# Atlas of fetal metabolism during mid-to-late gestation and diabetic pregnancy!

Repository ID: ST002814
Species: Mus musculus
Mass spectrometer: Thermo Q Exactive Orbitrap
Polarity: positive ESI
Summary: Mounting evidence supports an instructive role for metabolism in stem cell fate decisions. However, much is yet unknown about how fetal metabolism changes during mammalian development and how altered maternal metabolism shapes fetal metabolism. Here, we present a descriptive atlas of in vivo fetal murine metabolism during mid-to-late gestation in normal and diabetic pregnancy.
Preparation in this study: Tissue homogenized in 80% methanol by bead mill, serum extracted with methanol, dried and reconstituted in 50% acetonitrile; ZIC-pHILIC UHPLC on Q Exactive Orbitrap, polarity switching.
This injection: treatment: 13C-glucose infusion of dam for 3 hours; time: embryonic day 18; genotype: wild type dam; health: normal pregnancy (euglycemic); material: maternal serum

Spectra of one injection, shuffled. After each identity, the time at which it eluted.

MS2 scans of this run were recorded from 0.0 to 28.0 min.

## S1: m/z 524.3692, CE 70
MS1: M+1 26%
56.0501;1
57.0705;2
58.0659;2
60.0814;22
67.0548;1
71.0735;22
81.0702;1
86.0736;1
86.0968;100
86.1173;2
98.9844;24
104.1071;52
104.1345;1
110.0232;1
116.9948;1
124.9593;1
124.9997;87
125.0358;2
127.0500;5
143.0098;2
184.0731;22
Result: Assigned ions: 124.9997 C2H6O4P+, 86.0968 C5H12N+. Ion formula C26H55NO7P+; adduct and structure open. RT = 2.6 min

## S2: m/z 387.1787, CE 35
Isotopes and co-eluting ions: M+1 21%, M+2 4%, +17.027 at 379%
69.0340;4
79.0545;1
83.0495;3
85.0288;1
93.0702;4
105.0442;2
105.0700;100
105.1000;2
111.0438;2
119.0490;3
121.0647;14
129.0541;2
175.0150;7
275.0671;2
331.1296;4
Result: Likely formula C22H26O6 ([M+H]+, ion C22H27O6+). RT = 2.0 min.
Structure candidates for C22H26O6 [M+H]+, most likely first: Cc1ccc(C2OC3COC(c4ccc(C)cc4)OC3C(C(O)CO)O2)cc1: 51%; Cc1ccc(C2OCC(C3OC(c4ccc(C)cc4)OC3C(O)CO)O2)cc1: 5%; Cc1ccc(C2OCC(C(O)C(O)C3COC(c4ccc(C)cc4)O3)O2)cc1: 4%; something else: 40%

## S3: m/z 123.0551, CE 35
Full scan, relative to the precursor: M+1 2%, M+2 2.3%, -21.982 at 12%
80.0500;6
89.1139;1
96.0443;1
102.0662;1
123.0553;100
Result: Likely formula C6H6N2O ([M+H]+, ion C6H7N2O+). RT = 3.9 min.
Structure candidates for C6H6N2O [M+H]+, most likely first: Nicotinamide, NC(=O)c1cccnc1: 30%; Isonicotinamide, NC(=O)c1ccncc1: 30%; something else: 40%

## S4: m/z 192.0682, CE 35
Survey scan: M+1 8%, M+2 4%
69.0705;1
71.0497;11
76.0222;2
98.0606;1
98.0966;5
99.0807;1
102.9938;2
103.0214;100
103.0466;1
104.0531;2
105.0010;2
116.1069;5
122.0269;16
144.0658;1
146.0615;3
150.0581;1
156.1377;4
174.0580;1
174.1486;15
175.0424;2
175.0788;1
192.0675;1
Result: Likely formula C7H13NO3S ([M+H]+, ion C7H14NO3S+). Likely class: Carboxylic acids and derivatives. RT = 3.8 min.
Structure candidates for C7H13NO3S [M+H]+, most likely first: CC(=O)CCSCC(N)C(=O)O (in silico): 18%; 2-amino-3-(4-oxobutan-2-ylsulfanyl)propanoic acid, CC(CC=O)SCC(N)C(=O)O: 7%; something else: 75%

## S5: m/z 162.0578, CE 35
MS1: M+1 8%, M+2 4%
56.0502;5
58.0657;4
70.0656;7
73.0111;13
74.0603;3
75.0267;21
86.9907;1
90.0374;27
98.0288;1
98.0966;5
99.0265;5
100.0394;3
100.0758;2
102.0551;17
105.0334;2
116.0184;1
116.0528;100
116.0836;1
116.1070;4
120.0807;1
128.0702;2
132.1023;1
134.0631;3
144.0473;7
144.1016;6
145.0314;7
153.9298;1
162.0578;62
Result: Ion formula C6H12NO2S+; adduct and structure open. RT = 2.7 min.
Structure candidates for C6H11NO2S [M+H]+, most likely first: 2-methyl-1,3-thiazinane-4-carboxylic acid, CC1NC(C(=O)O)CCS1: 7%; 2-(ethenylamino)-4-sulfanylbutanoic acid, C=CNC(CCS)C(=O)O: 6%; O=C1SCCC1NCCO (in silico): 5%; something else: 82%
